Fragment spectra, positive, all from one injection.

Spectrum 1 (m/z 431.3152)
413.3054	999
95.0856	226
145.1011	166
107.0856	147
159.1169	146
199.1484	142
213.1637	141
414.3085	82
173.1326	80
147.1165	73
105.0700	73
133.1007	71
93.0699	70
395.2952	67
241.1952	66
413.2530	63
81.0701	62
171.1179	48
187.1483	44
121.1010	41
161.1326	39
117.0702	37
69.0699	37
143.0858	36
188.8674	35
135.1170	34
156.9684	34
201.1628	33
Composition C27H43O4+; not identified further. (p = 1.00). Eluted at 4.4 min.
Assigned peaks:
- 81.0701: C6H9+
- 93.0699: C7H9+
- 95.0856: C7H11+
- 105.0700: C8H9+
- 107.0856: C8H11+
- 121.1010: C9H13+
- 133.1007: C10H13+
- 145.1011: C11H13+
- 147.1165: C11H15+
- 159.1169: C12H15+
- 173.1326: C13H17+
- 187.1483: C14H19+
- 199.1484: C15H19+
- 213.1637: C16H21+
- 241.1952: C18H25+
- 395.2952: C27H39O2+ loss of 2 H2O
- 413.3054: C27H41O3+ loss of H2O

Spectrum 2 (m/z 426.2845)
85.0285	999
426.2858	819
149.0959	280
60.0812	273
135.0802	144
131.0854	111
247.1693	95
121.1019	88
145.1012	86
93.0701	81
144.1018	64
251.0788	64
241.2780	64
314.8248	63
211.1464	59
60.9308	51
acylcarnitine; CAR 16:3;O2; C23H39NO6; [M+H]+. Eluted at 4.5 min.
Assigned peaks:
- 60.0812: C3H10N+
- 85.0285: C4H5O2+
- 93.0701: C7H9+
- 121.1019: C9H13+
- 131.0854: C10H11+
- 135.0802: C9H11O+
- 144.1018: C7H14NO2+
- 145.1012: C11H13+
- 149.0959: C10H13O+
- 247.1693: C16H23O2+
- 426.2858: C23H40NO6+ precursor

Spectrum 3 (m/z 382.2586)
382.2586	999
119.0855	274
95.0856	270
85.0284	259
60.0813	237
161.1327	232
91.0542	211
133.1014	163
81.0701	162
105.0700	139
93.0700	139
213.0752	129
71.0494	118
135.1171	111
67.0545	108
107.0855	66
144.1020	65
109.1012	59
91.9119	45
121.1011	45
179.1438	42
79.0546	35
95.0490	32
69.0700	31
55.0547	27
[M+H]+ of CAR 14:3;O, C21H35NO5 (rule-based lipid annotation). The places of the oxygens and of any double bond are not determined. Eluted at 4.5 min.
Assigned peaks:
- 55.0547: C4H7+
- 60.0813: C3H10N+
- 67.0545: C5H7+
- 69.0700: C5H9+
- 71.0494: C4H7O+
- 79.0546: C6H7+
- 81.0701: C6H9+
- 85.0284: C4H5O2+
- 91.0542: C7H7+
- 93.0700: C7H9+
- 95.0490: C6H7O+
- 95.0856: C7H11+
- 105.0700: C8H9+
- 107.0855: C8H11+
- 109.1012: C8H13+
- 119.0855: C9H11+
- 121.1011: C9H13+
- 133.1014: C10H13+
- 135.1171: C10H15+
- 144.1020: C7H14NO2+
- 161.1327: C12H17+
- 179.1438: C12H19O+
- 213.0752: C10H13O5+
- 382.2586: C21H36NO5+ precursor

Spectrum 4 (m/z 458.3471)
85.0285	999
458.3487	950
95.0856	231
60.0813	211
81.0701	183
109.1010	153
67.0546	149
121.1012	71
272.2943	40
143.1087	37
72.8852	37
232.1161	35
Level 3: CAR 18:1;O2 | C25H47NO6 | [M+H]+. Eluted at 4.5 min.
Assigned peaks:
- 60.0813: C3H10N+
- 67.0546: C5H7+
- 81.0701: C6H9+
- 85.0285: C4H5O2+
- 95.0856: C7H11+
- 109.1010: C8H13+
- 121.1012: C9H13+
- 272.2943: C17H38NO+
- 458.3487: C25H48NO6+ precursor

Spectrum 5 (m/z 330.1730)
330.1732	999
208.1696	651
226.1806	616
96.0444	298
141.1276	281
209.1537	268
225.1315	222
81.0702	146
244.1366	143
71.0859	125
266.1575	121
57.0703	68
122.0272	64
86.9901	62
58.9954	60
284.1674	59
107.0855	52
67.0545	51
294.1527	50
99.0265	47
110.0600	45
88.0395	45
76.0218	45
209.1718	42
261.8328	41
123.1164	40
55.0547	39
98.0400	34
Composition C16H28NO4S+; not identified further. (p = 0.99). Eluted at 4.5 min.
Assigned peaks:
- 55.0547: C4H7+
- 57.0703: C4H9+
- 58.9954: C2H3S+
- 67.0545: C5H7+
- 71.0859: C5H11+
- 76.0218: C2H6NS+
- 81.0702: C6H9+
- 86.9901: C3H3OS+
- 88.0395: C3H6NO2+
- 96.0444: C5H6NO+
- 99.0265: C5H7S+
- 107.0855: C8H11+
- 110.0600: C6H8NO+
- 122.0272: C3H8NO2S+
- 123.1164: C9H15+
- 141.1276: C9H17O+
- 208.1696: C13H22NO+
- 209.1537: C13H21O2+
- 225.1315: C13H21OS+
- 226.1806: C13H24NO2+
- 244.1366: C12H22NO2S+ loss of C4H6O2
- 266.1575: C15H24NOS+ loss of CH2O2 + H2O
- 284.1674: C15H26NO2S+ loss of CH2O2
- 294.1527: C16H24NO2S+ loss of 2 H2O
- 330.1732: C16H28NO4S+ precursor

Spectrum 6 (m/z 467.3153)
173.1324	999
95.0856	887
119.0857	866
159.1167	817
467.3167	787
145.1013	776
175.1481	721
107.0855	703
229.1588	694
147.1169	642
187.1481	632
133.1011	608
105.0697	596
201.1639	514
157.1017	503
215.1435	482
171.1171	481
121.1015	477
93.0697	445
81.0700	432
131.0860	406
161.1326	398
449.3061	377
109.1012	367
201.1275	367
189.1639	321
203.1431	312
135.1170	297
Composition C30H43O4+; not identified further. Likely class: Prenol lipids. (p = 1.00). Eluted at 4.6 min.
Assigned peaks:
- 81.0700: C6H9+
- 93.0697: C7H9+
- 95.0856: C7H11+
- 105.0697: C8H9+
- 107.0855: C8H11+
- 109.1012: C8H13+
- 119.0857: C9H11+
- 121.1015: C9H13+
- 131.0860: C10H11+
- 133.1011: C10H13+
- 135.1170: C10H15+
- 145.1013: C11H13+
- 147.1169: C11H15+
- 157.1017: C12H13+
- 159.1167: C12H15+
- 161.1326: C12H17+
- 171.1171: C13H15+
- 173.1324: C13H17+
- 175.1481: C13H19+
- 187.1481: C14H19+
- 189.1639: C14H21+
- 201.1275: C14H17O+
- 201.1639: C15H21+
- 203.1431: C14H19O+
- 215.1435: C15H19O+
- 229.1588: C16H21O+
- 449.3061: C30H41O3+ loss of H2O
- 467.3167: C30H43O4+ precursor

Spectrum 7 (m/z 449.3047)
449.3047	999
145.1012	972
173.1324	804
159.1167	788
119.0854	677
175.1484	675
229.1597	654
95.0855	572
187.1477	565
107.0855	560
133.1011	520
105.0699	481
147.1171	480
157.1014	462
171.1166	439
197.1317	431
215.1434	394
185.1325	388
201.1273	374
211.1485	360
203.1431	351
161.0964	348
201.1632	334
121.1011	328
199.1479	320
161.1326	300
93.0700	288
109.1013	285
Composition C30H41O3+; not identified further. (p = 1.00) Co-elutes with scan 6, which gives this ion as a fragment: possibly formed in the source. Eluted at 4.6 min.
Assigned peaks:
- 93.0700: C7H9+
- 95.0855: C7H11+
- 105.0699: C8H9+
- 107.0855: C8H11+
- 109.1013: C8H13+
- 119.0854: C9H11+
- 121.1011: C9H13+
- 133.1011: C10H13+
- 145.1012: C11H13+
- 147.1171: C11H15+
- 157.1014: C12H13+
- 159.1167: C12H15+
- 161.0964: C11H13O+
- 161.1326: C12H17+
- 171.1166: C13H15+
- 173.1324: C13H17+
- 175.1484: C13H19+
- 185.1325: C14H17+
- 187.1477: C14H19+
- 197.1317: C15H17+
- 199.1479: C15H19+
- 201.1273: C14H17O+
- 201.1632: C15H21+
- 203.1431: C14H19O+
- 211.1485: C16H19+
- 215.1434: C15H19O+
- 229.1597: C16H21O+
- 449.3047: C30H41O3+ precursor

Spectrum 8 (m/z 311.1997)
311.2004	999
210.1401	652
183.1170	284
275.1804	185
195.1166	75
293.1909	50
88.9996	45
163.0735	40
Tentative composition C21H27O2+. (p = 0.77). Eluted at 4.6 min.
Assigned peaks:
- 183.1170: C14H15+
- 195.1166: C15H15+
- 210.1401: C16H18+•
- 275.1804: C21H23+ loss of 2 H2O
- 293.1909: C21H25O+ loss of H2O
- 311.2004: C21H27O2+ precursor

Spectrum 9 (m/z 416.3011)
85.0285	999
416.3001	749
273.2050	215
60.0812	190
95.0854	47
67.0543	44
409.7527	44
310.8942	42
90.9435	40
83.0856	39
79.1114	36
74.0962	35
Fragments are those of a acylcarnitine. Mass fits CAR 15:1;O2, C22H41NO6, as [M+H]+. The places of the oxygens and of any double bond are not determined. Eluted at 4.7 min.
Assigned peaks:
- 60.0812: C3H10N+
- 67.0543: C5H7+
- 85.0285: C4H5O2+
- 95.0854: C7H11+
- 273.2050: C15H29O4+
- 416.3001: C22H42NO6+ precursor

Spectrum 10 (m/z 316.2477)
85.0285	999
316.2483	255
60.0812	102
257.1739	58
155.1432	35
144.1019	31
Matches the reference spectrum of CAR 10:0: C17H33NO4, ion [M+H]+. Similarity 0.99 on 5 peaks. Eluted at 4.7 min.
Assigned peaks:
- 60.0812: C3H10N+
- 85.0285: C4H5O2+
- 144.1019: C7H14NO2+
- 155.1432: C10H19O+
- 257.1739: C14H25O4+ loss of C3H9N
- 316.2483: C17H34NO4+ precursor

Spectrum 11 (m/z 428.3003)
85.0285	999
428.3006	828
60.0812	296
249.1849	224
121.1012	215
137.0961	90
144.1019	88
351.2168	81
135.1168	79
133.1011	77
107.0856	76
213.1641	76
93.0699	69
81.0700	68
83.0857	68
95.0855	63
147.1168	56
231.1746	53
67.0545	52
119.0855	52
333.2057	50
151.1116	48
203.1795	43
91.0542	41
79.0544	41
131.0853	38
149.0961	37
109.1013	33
Lipid: CAR 16:2;O2 (C23H41NO6, [M+H]+). Eluted at 4.7 min.
Assigned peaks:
- 60.0812: C3H10N+
- 67.0545: C5H7+
- 79.0544: C6H7+
- 81.0700: C6H9+
- 83.0857: C6H11+
- 85.0285: C4H5O2+
- 91.0542: C7H7+
- 93.0699: C7H9+
- 95.0855: C7H11+
- 107.0856: C8H11+
- 119.0855: C9H11+
- 121.1012: C9H13+
- 133.1011: C10H13+
- 135.1168: C10H15+
- 137.0961: C9H13O+
- 144.1019: C7H14NO2+
- 147.1168: C11H15+
- 151.1116: C10H15O+
- 203.1795: C15H23+
- 213.1641: C16H21+
- 231.1746: C16H23O+
- 249.1849: C16H25O2+
- 333.2057: C20H29O4+ loss of C3H13NO2
- 351.2168: C20H31O5+ loss of C3H11NO
- 428.3006: C23H42NO6+ precursor

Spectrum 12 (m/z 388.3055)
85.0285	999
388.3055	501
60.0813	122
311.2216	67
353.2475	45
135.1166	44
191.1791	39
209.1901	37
[M+H]+ of CAR 14:0;O, C21H41NO5 (rule-based lipid annotation). Only the carbons, unsaturation and extra oxygens of the chain are known. Eluted at 4.8 min.
Assigned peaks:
- 60.0813: C3H10N+
- 85.0285: C4H5O2+
- 135.1166: C10H15+
- 311.2216: C18H31O4+ loss of C3H11NO
- 388.3055: C21H42NO5+ precursor

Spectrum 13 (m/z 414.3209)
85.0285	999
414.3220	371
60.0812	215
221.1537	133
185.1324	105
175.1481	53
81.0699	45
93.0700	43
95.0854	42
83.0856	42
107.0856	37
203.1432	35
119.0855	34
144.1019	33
CAR 16:1;O, C23H43NO5, [M+H]+; acylcarnitine by its class-specific fragments. Only the carbons, unsaturation and extra oxygens of the chain are known. Eluted at 4.8 min.
Assigned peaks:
- 60.0812: C3H10N+
- 81.0699: C6H9+
- 83.0856: C6H11+
- 85.0285: C4H5O2+
- 93.0700: C7H9+
- 95.0854: C7H11+
- 175.1481: C13H19+
- 185.1324: C14H17+
- 221.1537: C14H21O2+
- 414.3220: C23H44NO5+ precursor

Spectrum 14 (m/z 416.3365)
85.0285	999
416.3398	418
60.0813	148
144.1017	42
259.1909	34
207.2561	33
Lipid: CAR 16:0;O (C23H45NO5, [M+H]+). Eluted at 5.1 min.
Assigned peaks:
- 60.0813: C3H10N+
- 85.0285: C4H5O2+
- 144.1017: C7H14NO2+
- 416.3398: C23H46NO5+ precursor

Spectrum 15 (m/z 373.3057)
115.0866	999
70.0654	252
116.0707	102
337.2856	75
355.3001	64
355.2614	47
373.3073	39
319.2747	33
C20H41N2O4+; most likely C20H40N2O4 as [M+H]+. No structure assigned. Likely class: Carboxylic acids and derivatives. (p = 1.00). Eluted at 5.2 min.
Assigned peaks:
- 70.0654: C4H8N+
- 115.0866: C5H11N2O+
- 116.0707: C5H10NO2+
- 337.2856: C20H37N2O2+ loss of 2 H2O
- 373.3073: C20H41N2O4+ precursor

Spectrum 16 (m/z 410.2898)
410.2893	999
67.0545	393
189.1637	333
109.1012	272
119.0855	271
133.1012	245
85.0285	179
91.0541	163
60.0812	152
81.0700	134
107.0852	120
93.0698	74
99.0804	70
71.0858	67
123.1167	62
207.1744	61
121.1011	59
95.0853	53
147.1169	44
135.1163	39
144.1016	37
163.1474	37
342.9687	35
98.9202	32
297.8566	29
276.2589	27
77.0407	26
CAR 16:3;O, C23H39NO5, [M+H]+; acylcarnitine by its class-specific fragments. Eluted at 5.2 min.
Assigned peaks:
- 60.0812: C3H10N+
- 67.0545: C5H7+
- 71.0858: C5H11+
- 81.0700: C6H9+
- 85.0285: C4H5O2+
- 91.0541: C7H7+
- 93.0698: C7H9+
- 95.0853: C7H11+
- 99.0804: C6H11O+
- 107.0852: C8H11+
- 109.1012: C8H13+
- 119.0855: C9H11+
- 121.1011: C9H13+
- 123.1167: C9H15+
- 133.1012: C10H13+
- 135.1163: C10H15+
- 144.1016: C7H14NO2+
- 147.1169: C11H15+
- 163.1474: C12H19+
- 189.1637: C14H21+
- 207.1744: C14H23O+
- 410.2893: C23H40NO5+ precursor

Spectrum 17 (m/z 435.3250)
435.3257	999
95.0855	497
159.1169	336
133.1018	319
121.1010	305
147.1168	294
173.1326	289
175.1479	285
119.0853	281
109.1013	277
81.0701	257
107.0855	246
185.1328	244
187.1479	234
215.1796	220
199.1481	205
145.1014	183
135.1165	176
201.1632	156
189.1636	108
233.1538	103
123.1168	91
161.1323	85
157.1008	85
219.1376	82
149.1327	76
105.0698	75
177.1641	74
Composition C30H43O2+; not identified further. (p = 1.00). Eluted at 5.3 min.
Assigned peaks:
- 81.0701: C6H9+
- 95.0855: C7H11+
- 105.0698: C8H9+
- 107.0855: C8H11+
- 109.1013: C8H13+
- 119.0853: C9H11+
- 121.1010: C9H13+
- 123.1168: C9H15+
- 133.1018: C10H13+
- 135.1165: C10H15+
- 145.1014: C11H13+
- 147.1168: C11H15+
- 149.1327: C11H17+
- 157.1008: C12H13+
- 159.1169: C12H15+
- 161.1323: C12H17+
- 173.1326: C13H17+
- 175.1479: C13H19+
- 177.1641: C13H21+
- 185.1328: C14H17+
- 187.1479: C14H19+
- 189.1636: C14H21+
- 199.1481: C15H19+
- 201.1632: C15H21+
- 215.1796: C16H23+
- 219.1376: C14H19O2+
- 233.1538: C15H21O2+
- 435.3257: C30H43O2+ precursor

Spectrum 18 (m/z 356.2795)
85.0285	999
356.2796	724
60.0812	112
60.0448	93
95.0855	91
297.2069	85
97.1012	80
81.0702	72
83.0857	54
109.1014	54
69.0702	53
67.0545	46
Lipid: CAR 13:1 (C20H37NO4, [M+H]+). The chain is known only by its carbons and double bonds. Eluted at 5.3 min.
Assigned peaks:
- 60.0448: C2H6NO+
- 60.0812: C3H10N+
- 67.0545: C5H7+
- 69.0702: C5H9+
- 81.0702: C6H9+
- 83.0857: C6H11+
- 85.0285: C4H5O2+
- 95.0855: C7H11+
- 97.1012: C7H13+
- 109.1014: C8H13+
- 297.2069: C17H29O4+ loss of C3H9N
- 356.2796: C20H38NO4+ precursor

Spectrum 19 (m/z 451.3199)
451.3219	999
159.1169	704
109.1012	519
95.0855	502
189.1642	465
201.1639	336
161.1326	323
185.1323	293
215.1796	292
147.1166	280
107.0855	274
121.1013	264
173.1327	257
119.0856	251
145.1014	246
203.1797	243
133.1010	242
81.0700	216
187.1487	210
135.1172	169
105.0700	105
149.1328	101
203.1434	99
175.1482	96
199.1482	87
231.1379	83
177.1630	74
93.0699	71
Composition C30H43O3+; not identified further. (p = 1.00). Eluted at 5.4 min.
Assigned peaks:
- 81.0700: C6H9+
- 93.0699: C7H9+
- 95.0855: C7H11+
- 105.0700: C8H9+
- 107.0855: C8H11+
- 109.1012: C8H13+
- 119.0856: C9H11+
- 121.1013: C9H13+
- 133.1010: C10H13+
- 135.1172: C10H15+
- 145.1014: C11H13+
- 147.1166: C11H15+
- 149.1328: C11H17+
- 159.1169: C12H15+
- 161.1326: C12H17+
- 173.1327: C13H17+
- 175.1482: C13H19+
- 177.1630: C13H21+
- 185.1323: C14H17+
- 187.1487: C14H19+
- 189.1642: C14H21+
- 199.1482: C15H19+
- 201.1639: C15H21+
- 203.1434: C14H19O+
- 203.1797: C15H23+
- 215.1796: C16H23+
- 231.1379: C15H19O2+
- 451.3219: C30H43O3+ precursor

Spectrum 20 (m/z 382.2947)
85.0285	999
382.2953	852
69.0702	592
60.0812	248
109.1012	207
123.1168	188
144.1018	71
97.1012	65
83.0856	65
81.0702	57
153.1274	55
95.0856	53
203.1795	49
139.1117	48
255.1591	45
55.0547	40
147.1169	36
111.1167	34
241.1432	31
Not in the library, but it fragments like CAR 18:2 offset by -42.0470 = -C3H6. That gives C22H39NO4 ([M+H]+). Reads as C3H6 fewer (shorter chain). Treat the relationship as a lead only. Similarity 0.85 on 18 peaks. Eluted at 5.4 min.
Assigned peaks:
- 55.0547: C4H7+
- 60.0812: C3H10N+
- 69.0702: C5H9+
- 81.0702: C6H9+
- 83.0856: C6H11+
- 85.0285: C4H5O2+
- 95.0856: C7H11+
- 97.1012: C7H13+
- 109.1012: C8H13+
- 111.1167: C8H15+
- 123.1168: C9H15+
- 144.1018: C7H14NO2+
- 147.1169: C11H15+
- 203.1795: C15H23+
- 382.2953: C22H40NO4+ precursor

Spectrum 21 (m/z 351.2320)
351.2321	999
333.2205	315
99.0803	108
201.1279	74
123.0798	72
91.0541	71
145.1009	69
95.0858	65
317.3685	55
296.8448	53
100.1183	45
Composition C24H31O2+; not identified further. (p = 1.00). Eluted at 5.4 min.
Assigned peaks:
- 91.0541: C7H7+
- 95.0858: C7H11+
- 99.0803: C6H11O+
- 123.0798: C8H11O+
- 145.1009: C11H13+
- 201.1279: C14H17O+
- 333.2205: C24H29O+ loss of H2O
- 351.2321: C24H31O2+ precursor

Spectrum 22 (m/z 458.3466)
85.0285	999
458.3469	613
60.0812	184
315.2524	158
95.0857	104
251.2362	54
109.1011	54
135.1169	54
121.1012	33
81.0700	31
Level 3: CAR 18:1;O2 | C25H47NO6 | [M+H]+. Eluted at 5.5 min.
Assigned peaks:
- 60.0812: C3H10N+
- 85.0285: C4H5O2+
- 95.0857: C7H11+
- 109.1011: C8H13+
- 135.1169: C10H15+
- 251.2362: C17H31O+
- 315.2524: C18H35O4+
- 458.3469: C25H48NO6+ precursor

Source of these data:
Sample origin: Mus musculus
MS platform: Q Exactive
Study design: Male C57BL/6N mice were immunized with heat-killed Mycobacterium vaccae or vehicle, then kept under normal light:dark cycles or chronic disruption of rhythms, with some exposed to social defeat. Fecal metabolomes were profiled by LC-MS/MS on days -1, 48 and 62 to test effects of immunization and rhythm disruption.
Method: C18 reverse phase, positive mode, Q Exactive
Social defeat: SD
Strain: C57BL/6N
Latitude and longitude as deposited: 40.10 N, 107.25 W
Setting: normal light:dark cycle
Material: feces
Time: day -1
Treatment: vehicle (borate-buffered saline)
Title: ONR Primary - Stool
